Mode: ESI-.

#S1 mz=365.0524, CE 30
m/z 107.0140 | h 92
m/z 125.0248 | h 77 | annotation C6H5O3-
m/z 151.0038 | h 669
m/z 152.0117 | h 202 | annotation C7H4O4-•
m/z 163.0040 | h 65
m/z 167.0356 | h 96 | annotation C8H7O4-
m/z 169.0145 | h 101 | annotation C7H5O5-
m/z 178.9987 | h 999
m/z 195.0300 | h 115 | annotation C9H7O5-
m/z 259.0241 | h 65 | annotation C13H7O6-
m/z 271.0251 | h 87
m/z 287.0200 | h 664
m/z 289.0354 | h 81 | annotation C14H9O7- loss of C2H4O3
m/z 315.0153 | h 447
m/z 316.0224 | h 614 | annotation C15H8O8-•
m/z 317.0313 | h 193 | annotation C15H9O8- loss of CH4O2
m/z 347.0413 | h 954 | annotation C16H11O9- loss of H2O
m/z 365.0544 | h 101 | annotation C16H13O10- (precursor)
ID: Ion formula C16H13O10-; adduct and structure open. (p = 0.93). Retention time: 6.2 min.

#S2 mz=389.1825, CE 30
m/z 59.0140 | h 318 | annotation C2H3O2-
m/z 61.9883 | h 15
m/z 71.0139 | h 80 | annotation C3H3O2-
m/z 85.0296 | h 17 | annotation C4H5O2-
m/z 89.0245 | h 69 | annotation C3H5O3-
m/z 96.9696 | h 18
m/z 101.0244 | h 74 | annotation C4H5O3-
m/z 113.0244 | h 39 | annotation C5H5O3-
m/z 115.0039 | h 30
m/z 119.0347 | h 27 | annotation C4H7O4-
m/z 127.0515 | h 48
m/z 155.8275 | h 14
m/z 165.1289 | h 22 | annotation C11H17O-
m/z 206.9772 | h 15
m/z 209.1185 | h 65 | annotation C12H17O3-
m/z 342.9907 | h 22
m/z 361.0019 | h 17
m/z 389.1825 | h 999 | annotation C18H29O9- (precursor)
ID: Level 3: related to the [M-H]- ion of 12:4+3O fatty acyl hexoside, O=C(O)CC1CCC(=O)C1CC=CCCOC1OC(CO)C(O)C(O)C1O, with +H2 (+2.0157 Da). Formula C18H30O9, [M-H]-. Treat the relationship as a lead only. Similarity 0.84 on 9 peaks. Retention time: 6.0 min.

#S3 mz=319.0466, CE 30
m/z 121.0294 | h 22
m/z 125.0244 | h 340 | annotation C6H5O3-
m/z 139.0400 | h 24
m/z 151.0040 | h 79
m/z 153.0198 | h 63 | annotation C7H5O4-
m/z 165.0199 | h 73 | annotation C8H5O4-
m/z 167.0359 | h 51 | annotation C8H7O4-
m/z 175.0037 | h 171
m/z 178.9990 | h 129
m/z 183.0309 | h 29
m/z 191.0356 | h 78 | annotation C10H7O4-
m/z 193.0145 | h 999 | annotation C9H5O5-
m/z 197.8963 | h 22
m/z 215.0354 | h 95 | annotation C12H7O4-
m/z 257.0461 | h 75 | annotation C14H9O5- loss of CH2O3
m/z 283.0258 | h 25
m/z 301.0358 | h 161 | annotation C15H9O7- loss of H2O
m/z 319.0485 | h 47 | annotation C15H11O8- (precursor)
ID: Ion formula C15H11O8-; adduct and structure open. (p = 1.00). Retention time: 6.1 min.

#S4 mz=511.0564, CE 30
m/z 67.9015 | h 61
m/z 67.9067 | h 112
m/z 68.0348 | h 61
m/z 68.0379 | h 76
m/z 269.0463 | h 119 | annotation C15H9O5-
m/z 281.0469 | h 90
m/z 282.0539 | h 53
m/z 283.0625 | h 86
m/z 311.0568 | h 880 | annotation C17H11O6-
m/z 312.0619 | h 79
m/z 323.0575 | h 75
m/z 328.0550 | h 52
m/z 341.0671 | h 722 | annotation C18H13O7-
m/z 413.0881 | h 125 | annotation C21H17O9- loss of H2O4S
m/z 431.0991 | h 999 | annotation C21H19O10- loss of SO3
m/z 432.1029 | h 81
m/z 448.0955 | h 44
m/z 511.0565 | h 861 | annotation C21H19O13S- (precursor)
ID: C21H19O13S-; most likely C21H20O13S as [M-H]-. No structure assigned. (p = 0.98). Retention time: 6.0 min.

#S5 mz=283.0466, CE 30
m/z 71.0139 | h 134 | annotation C3H3O2-
m/z 91.0191 | h 20
m/z 108.0218 | h 26
m/z 115.0038 | h 98 | annotation C4H3O4-
m/z 123.0453 | h 186 | annotation C7H7O2-
m/z 152.0116 | h 35
m/z 167.0352 | h 999 | annotation C8H7O4-
m/z 168.0393 | h 21
ID: C12H11O8-; most likely C12H12O8 as [M-H]-. No structure assigned. Class: Benzene and substituted derivatives. (p = 1.00). Retention time: 6.2 min.
Structure candidates for C12H12O8 [M-H]-, most likely first: COc1cc(C(=O)OC(CC(=O)O)C(=O)O)ccc1O (in silico), p=21%; none of these, p=79%

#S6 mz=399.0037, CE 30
m/z 75.0088 | h 53 | annotation C2H3O3-
m/z 85.0295 | h 57 | annotation C4H5O2-
m/z 125.0245 | h 237 | annotation C6H5O3-
m/z 151.0037 | h 56
m/z 153.0199 | h 60 | annotation C7H5O4-
m/z 165.0190 | h 39 | annotation C8H5O4-
m/z 167.0352 | h 37 | annotation C8H7O4-
m/z 173.2141 | h 26
m/z 175.0039 | h 170
m/z 178.9988 | h 172
m/z 191.0356 | h 61 | annotation C10H7O4-
m/z 193.0145 | h 807 | annotation C9H5O5-
m/z 215.0354 | h 64 | annotation C12H7O4-
m/z 246.9918 | h 31
m/z 257.0460 | h 77 | annotation C14H9O5-
m/z 301.0357 | h 148 | annotation C15H9O7- loss of H2O4S
m/z 319.0468 | h 78 | annotation C15H11O8- loss of SO3
m/z 399.0033 | h 999 | annotation C15H11O11S- (precursor)
ID: C15H11O11S-; most likely C15H12O11S as [M-H]-. No structure assigned. (p = 0.98). Retention time: 6.0 min.

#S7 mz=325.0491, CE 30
m/z 109.0294 | h 95 | annotation C6H5O2-
m/z 123.0455 | h 41 | annotation C7H7O2-
m/z 125.0246 | h 78 | annotation C6H5O3-
m/z 137.0248 | h 40 | annotation C7H5O3-
m/z 149.0250 | h 31
m/z 151.0400 | h 37
m/z 161.0609 | h 23
m/z 165.0199 | h 27
m/z 179.0356 | h 52 | annotation C9H7O4-
m/z 187.0408 | h 24
m/z 203.0723 | h 54
m/z 205.0513 | h 88 | annotation C11H9O4-
m/z 221.0831 | h 26
m/z 245.0821 | h 201 | annotation C14H13O4- loss of CHClO2
m/z 289.0721 | h 999 | annotation C15H13O6- loss of HCl
m/z 290.0764 | h 34
m/z 325.0479 | h 20 | annotation C15H14ClO6- (precursor)
ID: C15H14ClO6-; most likely C15H14O6 as [M+Cl]-. No structure assigned. Class: Flavonoids. (p = 1.00). Retention time: 6.0 min.
Structure candidates for C15H14O6 [M+Cl]-, most likely first: epicatechin, Oc1cc(O)c2c(c1)OC(c1ccc(O)c(O)c1)C(O)C2, p=13%; Oc1cc(O)c(CC2OC2c2ccc(O)c(O)c2)c(O)c1, p=5%; none of these, p=82%

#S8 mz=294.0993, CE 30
m/z 68.0741 | h 124
m/z 82.0300 | h 273 | annotation C4H4NO-
m/z 85.0298 | h 116 | annotation C4H5O2-
m/z 100.0405 | h 398 | annotation C4H6NO2-
m/z 101.0244 | h 72 | annotation C4H5O3-
m/z 128.0355 | h 656 | annotation C5H6NO3-
m/z 129.0195 | h 742 | annotation C5H5O4-
m/z 146.0461 | h 935 | annotation C5H8NO4-
m/z 147.0467 | h 37
m/z 164.0722 | h 224 | annotation C9H10NO2-
m/z 247.7409 | h 24
m/z 276.0882 | h 210 | annotation C14H14NO5- loss of H2O
m/z 294.0990 | h 999 | annotation C14H16NO6- (precursor)
ID: Ion formula C14H16NO6-; adduct and structure open. (p = 1.00). Retention time: 6.2 min.

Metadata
MS platform: Thermo Scientific Q Exactive Plus
MassIVE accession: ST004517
